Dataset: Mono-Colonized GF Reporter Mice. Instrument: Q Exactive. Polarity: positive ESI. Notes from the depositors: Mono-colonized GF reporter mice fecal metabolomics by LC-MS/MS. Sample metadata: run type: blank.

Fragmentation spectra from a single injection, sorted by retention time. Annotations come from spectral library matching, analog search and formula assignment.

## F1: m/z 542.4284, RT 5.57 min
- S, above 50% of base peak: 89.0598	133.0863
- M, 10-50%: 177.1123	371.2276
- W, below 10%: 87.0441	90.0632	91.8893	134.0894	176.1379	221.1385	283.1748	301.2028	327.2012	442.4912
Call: Ion C27H60NO9+, likely [M+NH4]+ of C27H56O9; structure open. Likely class: Organooxygen compounds.
Peak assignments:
  371.2276 C16H35O9+
  177.1123 C8H17O4+
  133.0863 C6H13O3+
  89.0598 C4H9O2+
Chance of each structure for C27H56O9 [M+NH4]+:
  CCCCCCCCCCCOCCOCCOCCOCCOCCOCCOCCOCCO 18%
  CCCCCCCCCC(C)OCCOCCOCCOCCOCCOCCOCCOCCO (in silico) 10%
  CCCCCCCCC(CC)OCCOCCOCCOCCOCCOCCOCCOCCO (in silico) 4%
  not listed 68%

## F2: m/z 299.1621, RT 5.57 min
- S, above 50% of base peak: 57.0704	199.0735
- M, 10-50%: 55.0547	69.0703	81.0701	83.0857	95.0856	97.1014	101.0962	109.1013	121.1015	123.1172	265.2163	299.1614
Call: Composition C17H24NaO3+; not identified further. Another ion of the same compound would help confirm this.
Peak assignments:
  299.1614 C17H24NaO3+ (precursor)
  199.0735 C11H12NaO2+
  123.1172 C9H15+
  121.1015 C9H13+
  109.1013 C8H13+
  101.0962 C6H13O+
  97.1014 C7H13+
  95.0856 C7H11+
  83.0857 C6H11+
  81.0701 C6H9+
  69.0703 C5H9+
  57.0704 C4H9+
  55.0547 C4H7+

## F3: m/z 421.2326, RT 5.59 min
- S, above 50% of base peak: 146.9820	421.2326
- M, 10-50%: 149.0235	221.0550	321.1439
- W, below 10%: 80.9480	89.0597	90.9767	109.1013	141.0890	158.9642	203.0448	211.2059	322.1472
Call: Ion C18H39NaO7P+, likely [M+Na]+ of C18H39O7P; structure open. Likely class: Organic phosphoric acids and derivatives.
Peak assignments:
  421.2326 C18H39NaO7P+ (precursor)
  321.1439 C12H27NaO6P+
  221.0550 C6H15NaO5P+
  211.2059 C14H27O+
  203.0448 C6H13NaO4P+
  146.9820 C2H5NaO4P+
  141.0890 C6H14NaO2+
  109.1013 C8H13+
  89.0597 C4H9O2+
Chance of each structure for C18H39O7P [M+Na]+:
  Tri(butoxyethyl)phosphate, CCCCOCCOP(=O)(OCCOCCCC)OCCOCCCC 17%
  not listed 83%

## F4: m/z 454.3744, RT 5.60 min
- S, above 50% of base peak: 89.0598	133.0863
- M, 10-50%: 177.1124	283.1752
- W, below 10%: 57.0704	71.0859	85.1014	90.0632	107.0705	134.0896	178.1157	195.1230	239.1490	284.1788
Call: Ion C23H52NO7+, likely [M+NH4]+ of C23H48O7; structure open. Likely class: Organooxygen compounds.
Peak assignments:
  283.1752 C12H27O7+
  177.1124 C8H17O4+
  133.0863 C6H13O3+
  89.0598 C4H9O2+
Chance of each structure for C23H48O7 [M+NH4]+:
  CCCCCCCCCCCOCCOCCOCCOCCOCCOCCO 13%
  CCCCCCCCCC(C)OCCOCCOCCOCCOCCOCCO (in silico) 11%
  CCCCCCC(CCCC)OCCOCCOCCOCCOCCOCCO 3%
  CCCCCCCCC(CC)OCCOCCOCCOCCOCCOCCO (in silico) 3%
  not listed 70%

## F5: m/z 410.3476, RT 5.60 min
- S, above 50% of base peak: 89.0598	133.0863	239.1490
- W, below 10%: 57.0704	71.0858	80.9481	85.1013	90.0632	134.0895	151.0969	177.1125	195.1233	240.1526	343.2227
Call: Ion C21H48NO6+, likely [M+NH4]+ of C21H44O6; structure open. Likely class: Organooxygen compounds.
Peak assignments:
  239.1490 C10H23O6+
  195.1233 C8H19O5+
  151.0969 C6H15O4+
  71.0858 C5H11+
  57.0704 C4H9+
Chance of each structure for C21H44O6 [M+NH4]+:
  2-[2-[2-[2-(2-undecoxyethoxy)ethoxy]ethoxy]ethoxy]ethanol, CCCCCCCCCCCOCCOCCOCCOCCOCCO 43%
  CCCCCCCCCC(C)OCCOCCOCCOCCOCCO 19%
  CCCCCCCCC(CC)OCCOCCOCCOCCOCCO 6%
  not listed 32%

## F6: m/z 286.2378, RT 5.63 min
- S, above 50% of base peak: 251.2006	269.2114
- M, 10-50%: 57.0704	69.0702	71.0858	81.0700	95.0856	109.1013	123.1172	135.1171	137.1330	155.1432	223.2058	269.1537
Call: Composition C16H32NO3+; not identified further.
Peak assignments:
  269.2114 C16H29O3+ (NH3 lost)
  251.2006 C16H27O2+ (H2O + NH3 lost)
  223.2058 C15H27O+ (CH5NO2 lost)
  155.1432 C10H19O+
  137.1330 C10H17+
  135.1171 C10H15+
  123.1172 C9H15+
  109.1013 C8H13+
  95.0856 C7H11+
  81.0700 C6H9+
  71.0858 C5H11+
  69.0702 C5H9+
  57.0704 C4H9+

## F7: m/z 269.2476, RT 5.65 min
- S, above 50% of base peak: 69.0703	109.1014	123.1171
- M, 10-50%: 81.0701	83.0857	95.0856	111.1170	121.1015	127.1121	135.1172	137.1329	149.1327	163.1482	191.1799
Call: Composition C17H33O2+; not identified further.
Peak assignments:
  191.1799 C14H23+ (C3H10O2 lost)
  137.1329 C10H17+
  135.1172 C10H15+
  127.1121 C8H15O+
  123.1171 C9H15+
  121.1015 C9H13+
  111.1170 C8H15+
  109.1014 C8H13+
  95.0856 C7H11+
  83.0857 C6H11+
  81.0701 C6H9+
  69.0703 C5H9+

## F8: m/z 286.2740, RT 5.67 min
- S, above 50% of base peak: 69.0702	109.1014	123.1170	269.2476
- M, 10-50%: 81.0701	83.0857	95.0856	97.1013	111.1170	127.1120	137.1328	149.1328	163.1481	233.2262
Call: Ion C17H36NO2+, likely [M+NH4]+ of C17H32O2; structure open.
Peak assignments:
  269.2476 C17H33O2+ (NH3 lost)
  233.2262 C17H29+ (2 H2O + NH3 lost)
  149.1328 C11H17+
  137.1328 C10H17+
  127.1120 C8H15O+
  123.1170 C9H15+
  111.1170 C8H15+
  109.1014 C8H13+
  97.1013 C7H13+
  95.0856 C7H11+
  83.0857 C6H11+
  81.0701 C6H9+
  69.0702 C5H9+

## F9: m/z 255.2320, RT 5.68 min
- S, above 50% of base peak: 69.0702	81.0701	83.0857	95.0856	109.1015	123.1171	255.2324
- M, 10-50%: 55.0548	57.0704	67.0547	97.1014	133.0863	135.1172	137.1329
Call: Composition C16H31O2+; not identified further.
Peak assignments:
  255.2324 C16H31O2+ (precursor)
  137.1329 C10H17+
  135.1172 C10H15+
  123.1171 C9H15+
  109.1015 C8H13+
  97.1014 C7H13+
  95.0856 C7H11+
  83.0857 C6H11+
  81.0701 C6H9+
  69.0702 C5H9+
  67.0547 C5H7+
  57.0704 C4H9+
  55.0548 C4H7+

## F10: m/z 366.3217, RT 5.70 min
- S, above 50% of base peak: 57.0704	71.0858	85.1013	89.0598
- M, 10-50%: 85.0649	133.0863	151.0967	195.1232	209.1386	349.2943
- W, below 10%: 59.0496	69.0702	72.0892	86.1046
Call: Ion C19H44NO5+, likely [M+NH4]+ of C19H40O5; structure open.
Peak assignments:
  209.1386 C9H21O5+
  195.1232 C8H19O5+
  151.0967 C6H15O4+
  85.1013 C6H13+
  85.0649 C5H9O+
  71.0858 C5H11+
  69.0702 C5H9+
  59.0496 C3H7O+
  57.0704 C4H9+

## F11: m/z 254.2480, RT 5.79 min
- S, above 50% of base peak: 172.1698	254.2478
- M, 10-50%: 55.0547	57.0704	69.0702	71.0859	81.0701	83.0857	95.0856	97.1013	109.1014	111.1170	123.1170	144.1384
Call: Composition C16H32NO+; not identified further.
Peak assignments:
  254.2478 C16H32NO+ (precursor)
  172.1698 C10H22NO+ (C6H10 lost)
  144.1384 C8H18NO+
  123.1170 C9H15+
  111.1170 C8H15+
  109.1014 C8H13+
  97.1013 C7H13+
  95.0856 C7H11+
  83.0857 C6H11+
  81.0701 C6H9+
  71.0859 C5H11+
  69.0702 C5H9+
  57.0704 C4H9+
  55.0547 C4H7+

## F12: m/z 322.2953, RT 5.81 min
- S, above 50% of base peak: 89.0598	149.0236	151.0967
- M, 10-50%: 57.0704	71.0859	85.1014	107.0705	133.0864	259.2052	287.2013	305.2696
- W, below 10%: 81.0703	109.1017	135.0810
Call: Ion C17H40NO4+, likely [M+NH4]+ of C17H36O4; structure open. Likely class: Organooxygen compounds.
Peak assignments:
  305.2696 C17H37O4+ (NH3 lost)
  151.0967 C6H15O4+
  109.1017 C8H13+
  107.0705 C4H11O3+
  85.1014 C6H13+
  81.0703 C6H9+
  71.0859 C5H11+
  57.0704 C4H9+
Chance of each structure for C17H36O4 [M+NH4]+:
  2-[2-(2-undecoxyethoxy)ethoxy]ethanol, CCCCCCCCCCCOCCOCCOCCO 30%
  2-[2-[2-(9-methyldecoxy)ethoxy]ethoxy]ethanol, CC(C)CCCCCCCCOCCOCCOCCO 8%
  2-[2-[2-(8-methyldecoxy)ethoxy]ethoxy]ethanol, CCC(C)CCCCCCCOCCOCCOCCO 8%
  2-[2-[2-(4-methyldecoxy)ethoxy]ethoxy]ethanol, CCCCCCC(C)CCCOCCOCCOCCO 6%
  not listed 48%

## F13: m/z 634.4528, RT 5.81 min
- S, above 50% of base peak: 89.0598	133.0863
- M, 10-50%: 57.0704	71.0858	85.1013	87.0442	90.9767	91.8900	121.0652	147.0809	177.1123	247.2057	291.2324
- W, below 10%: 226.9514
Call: Formula C33H60O10, ion [M+NH4]+. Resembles Nonoxynol-9 (CCCCCCCCCc1ccc(OCCOCCOCCOCCOCCOCCOCCOCCOCCO)cc1) but not peak for peak; possibly an isomer.
Peak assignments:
  291.2324 C19H31O2+
  247.2057 C17H27O+
  177.1123 C8H17O4+
  147.0809 C10H11O+
  133.0863 C6H13O3+
  121.0652 C8H9O+
  89.0598 C4H9O2+
  87.0442 C4H7O2+
  85.1013 C6H13+
  71.0858 C5H11+
  57.0704 C4H9+

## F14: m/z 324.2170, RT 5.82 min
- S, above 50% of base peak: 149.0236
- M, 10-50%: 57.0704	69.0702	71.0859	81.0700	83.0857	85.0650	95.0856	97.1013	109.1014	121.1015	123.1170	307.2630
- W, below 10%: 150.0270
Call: Ion C18H30NO4+, likely [M+NH4]+ of C18H26O4; structure open.
Peak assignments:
  149.0236 C8H5O3+
  123.1170 C9H15+
  121.1015 C9H13+
  109.1014 C8H13+
  97.1013 C7H13+
  95.0856 C7H11+
  85.0650 C5H9O+
  83.0857 C6H11+
  81.0700 C6H9+
  71.0859 C5H11+
  69.0702 C5H9+
  57.0704 C4H9+

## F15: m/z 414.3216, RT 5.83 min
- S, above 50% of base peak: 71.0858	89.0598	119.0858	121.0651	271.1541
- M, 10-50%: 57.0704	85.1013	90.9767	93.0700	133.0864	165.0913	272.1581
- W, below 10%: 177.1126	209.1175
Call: Composition C23H44NO5+; not identified further.
Peak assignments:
  271.1541 C14H23O5+
  209.1175 C12H17O3+
  165.0913 C10H13O2+
  121.0651 C8H9O+
  119.0858 C9H11+
  93.0700 C7H9+
  85.1013 C6H13+
  71.0858 C5H11+
  57.0704 C4H9+

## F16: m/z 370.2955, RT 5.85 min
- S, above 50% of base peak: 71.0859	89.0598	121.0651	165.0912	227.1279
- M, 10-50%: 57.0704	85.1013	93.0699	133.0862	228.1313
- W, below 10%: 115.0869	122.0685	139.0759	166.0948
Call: Ion C21H40NO4+, likely [M+NH4]+ of C21H36O4; structure open. Likely class: Phenol ethers.
Peak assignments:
  227.1279 C12H19O4+
  165.0912 C10H13O2+
  139.0759 C8H11O2+
  121.0651 C8H9O+
  93.0699 C7H9+
  85.1013 C6H13+
  71.0859 C5H11+
  57.0704 C4H9+
Chance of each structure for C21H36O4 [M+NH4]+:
  CCCCCCC(C)(C)c1ccc(OCCOCCOCCO)cc1 30%
  not listed 70%

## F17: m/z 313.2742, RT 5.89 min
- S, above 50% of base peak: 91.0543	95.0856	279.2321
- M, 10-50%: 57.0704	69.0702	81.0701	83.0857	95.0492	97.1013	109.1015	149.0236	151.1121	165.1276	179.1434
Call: Ion C19H37O3+, likely [M+H]+ of C19H36O3; structure open.
Peak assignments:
  279.2321 C18H31O2+ (CH6O lost)
  165.1276 C11H17O+
  151.1121 C10H15O+
  109.1015 C8H13+
  97.1013 C7H13+
  95.0856 C7H11+
  95.0492 C6H7O+
  91.0543 C7H7+
  83.0857 C6H11+
  81.0701 C6H9+
  69.0702 C5H9+
  57.0704 C4H9+

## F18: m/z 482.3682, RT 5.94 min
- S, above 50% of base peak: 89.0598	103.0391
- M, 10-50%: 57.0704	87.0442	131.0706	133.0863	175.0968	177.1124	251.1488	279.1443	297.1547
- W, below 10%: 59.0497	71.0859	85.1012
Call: Ion C24H52NO8+, likely [M+NH4]+ of C24H48O8; structure open.
Peak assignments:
  297.1547 C12H25O8+
  251.1488 C11H23O6+
  177.1124 C8H17O4+
  175.0968 C8H15O4+
  133.0863 C6H13O3+
  131.0706 C6H11O3+
  103.0391 C4H7O3+
  89.0598 C4H9O2+
  87.0442 C4H7O2+
  85.1012 C6H13+
  71.0859 C5H11+
  59.0497 C3H7O+
  57.0704 C4H9+

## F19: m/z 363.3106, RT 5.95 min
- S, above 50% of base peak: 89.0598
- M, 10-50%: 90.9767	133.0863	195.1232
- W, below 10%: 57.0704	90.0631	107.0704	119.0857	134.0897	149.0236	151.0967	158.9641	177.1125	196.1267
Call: Ion C20H43O5+, likely [M+H]+ of C20H42O5; structure open. Likely class: Organooxygen compounds.
Peak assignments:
  195.1232 C8H19O5+
  151.0967 C6H15O4+
  107.0704 C4H11O3+
Chance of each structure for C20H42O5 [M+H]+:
  3,6,9,12-Tetraoxatetracosan-1-ol, CCCCCCCCCCCCOCCOCCOCCOCCO 30%
  2-[2-[2-[2-(3-methylundecoxy)ethoxy]ethoxy]ethoxy]ethanol, CCCCCCCCC(C)CCOCCOCCOCCOCCO 3%
  2-[2-[2-(2-dodecan-2-yloxyethoxy)ethoxy]ethoxy]ethanol, CCCCCCCCCCC(C)OCCOCCOCCOCCO 3%
  not listed 64%

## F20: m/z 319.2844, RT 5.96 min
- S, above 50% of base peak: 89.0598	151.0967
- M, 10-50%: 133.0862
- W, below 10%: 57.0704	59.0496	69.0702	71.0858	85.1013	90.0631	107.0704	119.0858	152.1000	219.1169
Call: Triethylene Glycol Monododecyl Ether, C18H38O4, [M+H]+, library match (level 2). SMILES CCCCCCCCCCCCOCCOCCOCCO Chain isomers are possible.
Peak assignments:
  151.0967 C6H15O4+
  107.0704 C4H11O3+
  85.1013 C6H13+
  71.0858 C5H11+
  57.0704 C4H9+

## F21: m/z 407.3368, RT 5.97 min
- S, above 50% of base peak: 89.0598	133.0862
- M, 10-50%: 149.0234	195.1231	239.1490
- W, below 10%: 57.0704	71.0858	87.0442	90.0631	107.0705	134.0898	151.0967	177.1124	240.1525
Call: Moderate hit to Laureth-5, CCCCCCCCCCCCOCCOCCOCCOCCOCCO; C22H46O6 as [M+H]+. The formula is firmer than the structure. Chain isomers are possible. Belongs to Organic oxygen compounds / Organooxygen compounds.
Peak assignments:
  239.1490 C10H23O6+
  195.1231 C8H19O5+
  151.0967 C6H15O4+
  71.0858 C5H11+
  57.0704 C4H9+

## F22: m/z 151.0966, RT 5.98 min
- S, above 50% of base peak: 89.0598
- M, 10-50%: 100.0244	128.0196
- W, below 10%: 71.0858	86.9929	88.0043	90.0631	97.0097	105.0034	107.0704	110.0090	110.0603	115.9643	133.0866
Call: Composition C6H15O4+; not identified further. Likely class: Organooxygen compounds. May be an in-source fragment.
Peak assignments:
  89.0598 C4H9O2+ (C2H6O2 lost)
  71.0858 C5H11+ (CH4O4 lost)

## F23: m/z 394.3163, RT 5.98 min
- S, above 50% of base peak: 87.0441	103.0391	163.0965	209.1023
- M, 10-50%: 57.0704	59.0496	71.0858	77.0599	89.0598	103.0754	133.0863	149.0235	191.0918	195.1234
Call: Ion C20H44NO6+, likely [M+NH4]+ of C20H40O6; structure open.
Peak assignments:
  209.1023 C8H17O6+
  195.1234 C8H19O5+
  191.0918 C8H15O5+
  163.0965 C7H15O4+
  133.0863 C6H13O3+
  103.0754 C5H11O2+
  103.0391 C4H7O3+
  89.0598 C4H9O2+
  87.0441 C4H7O2+
  77.0599 C3H9O2+
  71.0858 C5H11+
  59.0496 C3H7O+
  57.0704 C4H9+
Chance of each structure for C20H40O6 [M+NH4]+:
  CCCCCCCCCCCCOC(=O)COCCOCCOCCO (in silico) 10%
  2-[2-[2-(2-dodecoxyethoxy)ethoxy]ethoxy]acetic acid, CCCCCCCCCCCCOCCOCCOCCOCC(=O)O 4%
  not listed 86%

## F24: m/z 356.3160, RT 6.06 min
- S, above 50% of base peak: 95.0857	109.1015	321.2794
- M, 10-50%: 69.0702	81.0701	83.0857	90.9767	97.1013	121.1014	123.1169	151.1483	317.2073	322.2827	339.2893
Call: Ion C21H42NO3+, likely [M+NH4]+ of C21H38O3; structure open.
Peak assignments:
  339.2893 C21H39O3+ (NH3 lost)
  321.2794 C21H37O2+ (H2O + NH3 lost)
  151.1483 C11H19+
  123.1169 C9H15+
  121.1014 C9H13+
  109.1015 C8H13+
  97.1013 C7H13+
  95.0857 C7H11+
  83.0857 C6H11+
  81.0701 C6H9+
  69.0702 C5H9+

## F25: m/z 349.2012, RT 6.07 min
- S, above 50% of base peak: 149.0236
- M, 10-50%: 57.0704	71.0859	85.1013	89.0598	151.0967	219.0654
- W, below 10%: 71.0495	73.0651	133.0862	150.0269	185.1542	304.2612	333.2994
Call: Ion C20H29O5+, likely [M+H]+ of C20H28O5; structure open. Likely class: Benzene and substituted derivatives.
Peak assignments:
  219.0654 C12H11O4+
  185.1542 C11H21O2+
  151.0967 C6H15O4+
  149.0236 C8H5O3+
  85.1013 C6H13+
  71.0859 C5H11+
  71.0495 C4H7O+
  57.0704 C4H9+

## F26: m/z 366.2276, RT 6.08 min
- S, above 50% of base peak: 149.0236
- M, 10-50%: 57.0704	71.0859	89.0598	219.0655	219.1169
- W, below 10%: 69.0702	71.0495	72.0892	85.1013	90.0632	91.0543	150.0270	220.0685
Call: Ion C20H32NO5+, likely [M+NH4]+ of C20H28O5; structure open. Likely class: Benzene and substituted derivatives.
Peak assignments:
  219.1169 C17H15+
  149.0236 C8H5O3+
  71.0859 C5H11+
  71.0495 C4H7O+
  57.0704 C4H9+

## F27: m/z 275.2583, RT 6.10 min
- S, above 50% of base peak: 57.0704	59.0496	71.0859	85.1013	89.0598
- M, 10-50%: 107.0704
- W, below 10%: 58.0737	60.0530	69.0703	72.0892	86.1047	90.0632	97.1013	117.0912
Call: Composition C16H35O3+; not identified further.
Peak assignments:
  117.0912 C6H13O2+
  107.0704 C4H11O3+
  85.1013 C6H13+
  71.0859 C5H11+
  69.0703 C5H9+
  59.0496 C3H7O+
  57.0704 C4H9+

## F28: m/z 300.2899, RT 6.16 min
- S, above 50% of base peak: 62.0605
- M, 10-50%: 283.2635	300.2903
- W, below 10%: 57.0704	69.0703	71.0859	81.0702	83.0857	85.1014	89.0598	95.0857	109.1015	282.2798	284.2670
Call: C18H37NO2, seen as [M+H]+. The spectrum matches Palmitoylethanolamide, CCCCCCCCCCCCCCCC(=O)NCCO (MSI level 2). Lipid shorthand: NAE 16:0. The spectrum does not place double bonds or branches.
Peak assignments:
  300.2903 C18H38NO2+ (precursor)
  283.2635 C18H35O2+ (NH3 lost)
  282.2798 C18H36NO+ (H2O lost)
  109.1015 C8H13+
  95.0857 C7H11+
  85.1014 C6H13+
  83.0857 C6H11+
  81.0702 C6H9+
  71.0859 C5H11+
  69.0703 C5H9+
  62.0605 C2H8NO+
  57.0704 C4H9+

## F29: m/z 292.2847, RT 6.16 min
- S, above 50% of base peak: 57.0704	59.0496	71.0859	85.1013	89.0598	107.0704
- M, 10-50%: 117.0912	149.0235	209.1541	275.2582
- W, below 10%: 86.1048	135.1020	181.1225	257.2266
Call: Ion C16H38NO3+, likely [M+NH4]+ of C16H34O3; structure open.
Peak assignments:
  275.2582 C16H35O3+ (NH3 lost)
  135.1020 C6H15O3+
  117.0912 C6H13O2+
  107.0704 C4H11O3+
  85.1013 C6H13+
  71.0859 C5H11+
  59.0496 C3H7O+
  57.0704 C4H9+

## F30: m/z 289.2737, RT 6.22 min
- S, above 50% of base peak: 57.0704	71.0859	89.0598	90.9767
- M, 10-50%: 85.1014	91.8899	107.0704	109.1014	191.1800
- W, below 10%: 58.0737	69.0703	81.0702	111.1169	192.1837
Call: Ion C17H37O3+, likely [M+H]+ of C17H36O3; structure open.
Peak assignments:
  191.1800 C14H23+ (C3H14O3 lost)
  111.1169 C8H15+
  109.1014 C8H13+
  107.0704 C4H11O3+
  85.1014 C6H13+
  81.0702 C6H9+
  71.0859 C5H11+
  69.0703 C5H9+
  57.0704 C4H9+
Chance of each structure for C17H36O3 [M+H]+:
  2-(2-tridecoxyethoxy)ethanol, CCCCCCCCCCCCCOCCOCCO 27%
  not listed 73%

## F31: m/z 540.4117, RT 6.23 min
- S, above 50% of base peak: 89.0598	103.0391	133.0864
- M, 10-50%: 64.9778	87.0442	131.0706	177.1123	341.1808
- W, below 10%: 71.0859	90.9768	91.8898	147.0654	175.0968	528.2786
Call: Ion C27H58NO9+, likely [M+NH4]+ of C27H54O9; structure open.
Peak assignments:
  341.1808 C14H29O9+
  177.1123 C8H17O4+
  175.0968 C8H15O4+
  147.0654 C6H11O4+
  133.0864 C6H13O3+
  131.0706 C6H11O3+
  103.0391 C4H7O3+
  89.0598 C4H9O2+
  87.0442 C4H7O2+
  71.0859 C5H11+
Chance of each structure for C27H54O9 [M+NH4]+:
  CCCCCCCCCCCCCOCCOCCOCCOCCOCCOCCOCC(=O)O 13%
  not listed 87%

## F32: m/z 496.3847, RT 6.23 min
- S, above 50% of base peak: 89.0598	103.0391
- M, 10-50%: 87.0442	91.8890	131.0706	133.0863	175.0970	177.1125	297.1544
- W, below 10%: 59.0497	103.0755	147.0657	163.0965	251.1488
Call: Ion C25H54NO8+, likely [M+NH4]+ of C25H50O8; structure open. Likely class: Carboxylic acids and derivatives.
Peak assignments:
  297.1544 C12H25O8+
  251.1488 C11H23O6+
  177.1125 C8H17O4+
  175.0970 C8H15O4+
  163.0965 C7H15O4+
  147.0657 C6H11O4+
  133.0863 C6H13O3+
  131.0706 C6H11O3+
  103.0755 C5H11O2+
  103.0391 C4H7O3+
  89.0598 C4H9O2+
  87.0442 C4H7O2+
  59.0497 C3H7O+
Chance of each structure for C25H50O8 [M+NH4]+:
  CCCCCCCCCCCCCOCCOCCOCCOCCOCCOCC(=O)O 7%
  CCCCCCCCCCCCCOC(=O)COCCOCCOCCOCCOCCO (in silico) 3%
  not listed 90%

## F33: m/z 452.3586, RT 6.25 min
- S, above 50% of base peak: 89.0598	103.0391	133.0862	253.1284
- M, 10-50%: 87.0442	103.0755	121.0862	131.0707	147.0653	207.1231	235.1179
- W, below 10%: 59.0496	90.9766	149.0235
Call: Ion C23H50NO7+, likely [M+NH4]+ of C23H46O7; structure open. Likely class: Carboxylic acids and derivatives.
Peak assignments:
  253.1284 C10H21O7+
  235.1179 C10H19O6+
  207.1231 C9H19O5+
  147.0653 C6H11O4+
  133.0862 C6H13O3+
  131.0707 C6H11O3+
  121.0862 C5H13O3+
  103.0755 C5H11O2+
  103.0391 C4H7O3+
  89.0598 C4H9O2+
  87.0442 C4H7O2+
  59.0496 C3H7O+
Chance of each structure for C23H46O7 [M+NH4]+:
  CCCCCCCCCCCCCOCCOCCOCCOCCOCC(=O)O 30%
  CCCCCCCCCCCCCOC(=O)COCCOCCOCCOCCO 18%
  not listed 52%
